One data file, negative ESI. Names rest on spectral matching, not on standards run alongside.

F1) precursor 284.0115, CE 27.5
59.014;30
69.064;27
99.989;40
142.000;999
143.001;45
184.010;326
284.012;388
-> Unassigned.

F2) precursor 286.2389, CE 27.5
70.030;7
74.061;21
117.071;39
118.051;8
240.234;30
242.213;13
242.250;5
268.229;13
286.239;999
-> Ion formula C16H32NO3-; adduct and structure open. (p = 1.00).
Annotated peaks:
  70.030 C3H4NO-
  74.061 C3H8NO-
  117.071 C9H9-
  118.051 C4H8NO3-
  240.234 C15H30NO-
  242.213 C14H28NO2-
  242.250 C15H32NO-
  268.229 C16H30NO2-
  286.239 C16H32NO3- precursor

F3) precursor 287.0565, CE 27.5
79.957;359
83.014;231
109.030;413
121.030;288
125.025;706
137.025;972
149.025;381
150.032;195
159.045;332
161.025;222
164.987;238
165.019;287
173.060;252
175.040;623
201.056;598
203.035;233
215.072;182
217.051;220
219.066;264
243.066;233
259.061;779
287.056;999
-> Ion formula C15H11O6-; adduct and structure open. (p = 1.00).
Annotated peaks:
  83.014 C4H3O2-
  109.030 C6H5O2-
  121.030 C7H5O2-
  125.025 C6H5O3-
  137.025 C7H5O3-
  149.025 C8H5O3-
  150.032 C8H6O3-•
  159.045 C10H7O2-
  161.025 C9H5O3-
  165.019 C8H5O4-
  173.060 C11H9O2-
  175.040 C10H7O3-
  201.056 C12H9O3-
  203.035 C11H7O4-
  215.072 C13H11O3-
  217.051 C12H9O4-
  243.066 C14H11O4-
  259.061 C14H11O5-
  287.056 C15H11O6- precursor

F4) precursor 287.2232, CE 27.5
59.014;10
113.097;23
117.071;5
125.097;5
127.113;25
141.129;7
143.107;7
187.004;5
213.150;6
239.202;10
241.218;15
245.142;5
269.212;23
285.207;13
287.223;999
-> Ion formula C16H31O4-; adduct and structure open. (p = 1.00).
Annotated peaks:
  59.014 C2H3O2-
  113.097 C7H13O-
  117.071 C9H9-
  125.097 C8H13O-
  127.113 C8H15O-
  141.129 C9H17O-
  143.107 C8H15O2-
  213.150 C12H21O3-
  239.202 C15H27O2-
  241.218 C15H29O2-
  269.212 C16H29O3-
  287.223 C16H31O4- precursor

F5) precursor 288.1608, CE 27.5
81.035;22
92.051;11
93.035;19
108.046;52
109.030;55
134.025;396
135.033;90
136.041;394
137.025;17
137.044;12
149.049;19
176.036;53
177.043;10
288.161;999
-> C17H22NO3-; most likely C17H23NO3 as [M-H]-. No structure assigned. (p = 0.97).
Annotated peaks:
  81.035 C5H5O-
  93.035 C6H5O-
  108.046 C6H6NO-
  109.030 C6H5O2-
  134.025 C7H4NO2-
  135.033 C7H5NO2-•
  136.041 C7H6NO2-
  137.025 C7H5O3-
  176.036 C9H6NO3-
  288.161 C17H22NO3- precursor

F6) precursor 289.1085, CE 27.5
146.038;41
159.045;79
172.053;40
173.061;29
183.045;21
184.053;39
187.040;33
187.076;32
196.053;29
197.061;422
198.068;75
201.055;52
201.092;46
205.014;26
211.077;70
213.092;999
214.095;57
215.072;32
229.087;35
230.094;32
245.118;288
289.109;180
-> Ion formula C16H17O5-; adduct and structure open. (p = 1.00).
Annotated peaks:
  159.045 C10H7O2-
  197.061 C13H9O2-
  201.055 C12H9O3-
  201.092 C13H13O2-
  211.077 C14H11O2-
  213.092 C14H13O2-
  245.118 C15H17O3-
  289.109 C16H17O5- precursor

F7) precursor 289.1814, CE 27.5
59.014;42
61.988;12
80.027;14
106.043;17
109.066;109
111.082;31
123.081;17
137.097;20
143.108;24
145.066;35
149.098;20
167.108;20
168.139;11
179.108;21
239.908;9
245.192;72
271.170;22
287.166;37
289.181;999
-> Ion formula C18H25O3-; adduct and structure open. (p = 1.00).
Annotated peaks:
  59.014 C2H3O2-
  80.027 C5H4O-•
  106.043 C7H6O-•
  109.066 C7H9O-
  111.082 C7H11O-
  123.081 C8H11O-
  137.097 C9H13O-
  143.108 C8H15O2-
  145.066 C10H9O-
  149.098 C10H13O-
  167.108 C10H15O2-
  179.108 C11H15O2-
  245.192 C17H25O-
  271.170 C18H23O2-
  289.181 C18H25O3- precursor

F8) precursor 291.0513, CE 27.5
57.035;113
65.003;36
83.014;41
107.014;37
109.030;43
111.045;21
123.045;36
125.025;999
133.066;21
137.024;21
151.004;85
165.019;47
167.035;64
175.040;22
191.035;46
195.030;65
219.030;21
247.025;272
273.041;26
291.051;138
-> C14H11O7-; most likely C14H12O7 as [M-H]-. No structure assigned. (p = 1.00).
Annotated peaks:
  57.035 C3H5O-
  83.014 C4H3O2-
  109.030 C6H5O2-
  125.025 C6H5O3-
  165.019 C8H5O4-
  167.035 C8H7O4-
  191.035 C10H7O4-
  195.030 C9H7O5-
  247.025 C12H7O6-
  291.051 C14H11O7- precursor

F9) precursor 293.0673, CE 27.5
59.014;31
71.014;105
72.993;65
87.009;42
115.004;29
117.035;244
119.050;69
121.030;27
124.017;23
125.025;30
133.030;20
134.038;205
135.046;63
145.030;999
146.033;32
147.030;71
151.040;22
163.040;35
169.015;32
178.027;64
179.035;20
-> C14H13O7-; most likely C14H14O7 as [M-H]-. No structure assigned. Likely class: Cinnamic acids and derivatives. (p = 0.96).
Annotated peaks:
  71.014 C3H3O2-
  72.993 C2HO3-
  87.009 C3H3O3-
  117.035 C8H5O-
  119.050 C8H7O-
  134.038 C8H6O2-•
  135.046 C8H7O2-
  145.030 C9H5O2-
  147.030 C5H7O5-

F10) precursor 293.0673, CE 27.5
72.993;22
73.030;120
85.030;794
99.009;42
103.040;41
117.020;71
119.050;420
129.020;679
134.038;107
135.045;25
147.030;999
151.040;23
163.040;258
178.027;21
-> Ion formula C14H13O7-; adduct and structure open. Likely class: Cinnamic acids and derivatives. (p = 1.00).
Annotated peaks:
  73.030 C3H5O2-
  85.030 C4H5O2-
  99.009 C4H3O3-
  103.040 C4H7O3-
  117.020 C4H5O4-
  119.050 C8H7O-
  129.020 C5H5O4-
  134.038 C8H6O2-•
  147.030 C5H7O5-
  163.040 C9H7O3-

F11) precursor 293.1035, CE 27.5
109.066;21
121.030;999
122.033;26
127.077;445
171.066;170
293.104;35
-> C15H17O6-; most likely C15H18O6 as [M-H]-. No structure assigned. (p = 0.85).
Annotated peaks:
  121.030 C7H5O2-
  127.077 C7H11O2-
  171.066 C8H11O4-
  293.104 C15H17O6- precursor
Possible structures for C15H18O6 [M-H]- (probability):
  2-benzoyloxyoctanedioic acid, O=C(O)CCCCCC(OC(=O)c1ccccc1)C(=O)O: 0.42
  none of these: 0.58

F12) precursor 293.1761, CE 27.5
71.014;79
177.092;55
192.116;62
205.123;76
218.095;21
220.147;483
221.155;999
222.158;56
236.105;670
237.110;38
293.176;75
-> Unassigned.

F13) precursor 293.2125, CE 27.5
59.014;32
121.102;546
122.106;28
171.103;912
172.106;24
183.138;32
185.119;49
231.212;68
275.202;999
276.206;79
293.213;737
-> [M-H]- of FA 18:3;O, C18H30O3; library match, given at the level the spectrum supports. The places of the oxygens and of any double bond are not determined. (fatty acid).
Annotated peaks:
  59.014 C2H3O2-
  121.102 C9H13-
  171.103 C9H15O3-
  185.119 C10H17O3-
  231.212 C17H27-
  275.202 C18H27O2-
  293.213 C18H29O3- precursor

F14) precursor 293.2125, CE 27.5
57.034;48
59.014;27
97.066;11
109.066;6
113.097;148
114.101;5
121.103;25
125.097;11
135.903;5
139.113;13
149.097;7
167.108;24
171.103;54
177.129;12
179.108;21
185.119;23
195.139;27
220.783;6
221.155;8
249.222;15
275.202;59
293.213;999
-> C18H30O3, [M-H]-: FA 18:3;O or an isomer (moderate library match).
Annotated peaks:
  57.034 C3H5O-
  59.014 C2H3O2-
  109.066 C7H9O-
  113.097 C7H13O-
  139.113 C9H15O-
  167.108 C10H15O2-
  177.129 C12H17O-
  179.108 C11H15O2-
  195.139 C12H19O2-
  221.155 C14H21O2-
  249.222 C17H29O-
  275.202 C18H27O2-
  293.213 C18H29O3- precursor

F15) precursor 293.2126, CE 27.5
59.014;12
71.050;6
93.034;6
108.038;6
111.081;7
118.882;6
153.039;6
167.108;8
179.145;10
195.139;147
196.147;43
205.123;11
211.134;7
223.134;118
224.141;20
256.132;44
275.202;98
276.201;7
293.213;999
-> Lipid FA 18:3;O (C18H30O3, [M-H]-), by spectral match. Belongs to fatty acid.
Annotated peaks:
  59.014 C2H3O2-
  179.145 C12H19O-
  195.139 C12H19O2-
  223.134 C13H19O3-
  275.202 C18H27O2-
  293.213 C18H29O3- precursor

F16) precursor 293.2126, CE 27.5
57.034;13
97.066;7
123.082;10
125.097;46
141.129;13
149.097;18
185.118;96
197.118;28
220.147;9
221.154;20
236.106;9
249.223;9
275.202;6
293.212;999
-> [M-H]- of FA 18:3;O, C18H30O3; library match, given at the level the spectrum supports. Compound class: fatty acid.
Annotated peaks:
  125.097 C8H13O-
  141.129 C9H17O-
  149.097 C10H13O-
  185.118 C10H17O3-
  197.118 C11H17O3-
  221.154 C14H21O2-
  249.223 C17H29O-
  275.202 C18H27O2-
  293.212 C18H29O3- precursor

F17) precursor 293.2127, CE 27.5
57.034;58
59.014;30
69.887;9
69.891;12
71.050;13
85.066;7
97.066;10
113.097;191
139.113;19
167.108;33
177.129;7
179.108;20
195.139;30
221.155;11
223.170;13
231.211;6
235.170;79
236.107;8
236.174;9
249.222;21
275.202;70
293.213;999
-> Tentative: FA 18:3;O (C18H30O3, [M-H]-). Belongs to fatty acid.
Annotated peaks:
  57.034 C3H5O-
  59.014 C2H3O2-
  113.097 C7H13O-
  139.113 C9H15O-
  167.108 C10H15O2-
  177.129 C12H17O-
  179.108 C11H15O2-
  195.139 C12H19O2-
  221.155 C14H21O2-
  249.222 C17H29O-
  275.202 C18H27O2-
  293.213 C18H29O3- precursor

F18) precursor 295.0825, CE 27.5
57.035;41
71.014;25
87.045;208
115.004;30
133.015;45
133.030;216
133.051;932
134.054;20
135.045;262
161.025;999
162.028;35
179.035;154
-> Ion formula C14H15O7-; adduct and structure open. (p = 0.99).
Annotated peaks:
  57.035 C3H5O-
  87.045 C4H7O2-
  133.015 C4H5O5-
  133.030 C8H5O2-
  133.051 C5H9O4-
  135.045 C8H7O2-
  161.025 C9H5O3-
  179.035 C9H7O4-

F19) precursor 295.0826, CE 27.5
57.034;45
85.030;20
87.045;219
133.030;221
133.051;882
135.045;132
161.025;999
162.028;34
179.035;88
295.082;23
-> Ion formula C14H15O7-; adduct and structure open. Likely class: Cinnamic acids and derivatives. (p = 0.99).
Annotated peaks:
  57.034 C3H5O-
  87.045 C4H7O2-
  133.030 C8H5O2-
  133.051 C5H9O4-
  135.045 C8H7O2-
  161.025 C9H5O3-
  179.035 C9H7O4-
  295.082 C14H15O7- precursor

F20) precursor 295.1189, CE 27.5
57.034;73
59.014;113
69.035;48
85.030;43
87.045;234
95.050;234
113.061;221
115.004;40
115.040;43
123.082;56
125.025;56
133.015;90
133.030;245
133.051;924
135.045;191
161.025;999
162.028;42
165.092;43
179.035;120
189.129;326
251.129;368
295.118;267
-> C15H19O6-; most likely C15H20O6 as [M-H]-. No structure assigned. (p = 0.90).
Annotated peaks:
  57.034 C3H5O-
  59.014 C2H3O2-
  69.035 C4H5O-
  85.030 C4H5O2-
  87.045 C4H7O2-
  95.050 C6H7O-
  113.061 C6H9O2-
  115.004 C4H3O4-
  115.040 C5H7O3-
  123.082 C8H11O-
  125.025 C6H5O3-
  133.015 C4H5O5-
  133.030 C8H5O2-
  133.051 C5H9O4-
  135.045 C8H7O2-
  161.025 C9H5O3-
  165.092 C10H13O2-
  179.035 C9H7O4-
  189.129 C13H17O-
  251.129 C14H19O4-
  295.118 C15H19O6- precursor

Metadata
Source given for the study: Stachyurus yunnanensis
Mass spectrometer: Q Exactive
Project: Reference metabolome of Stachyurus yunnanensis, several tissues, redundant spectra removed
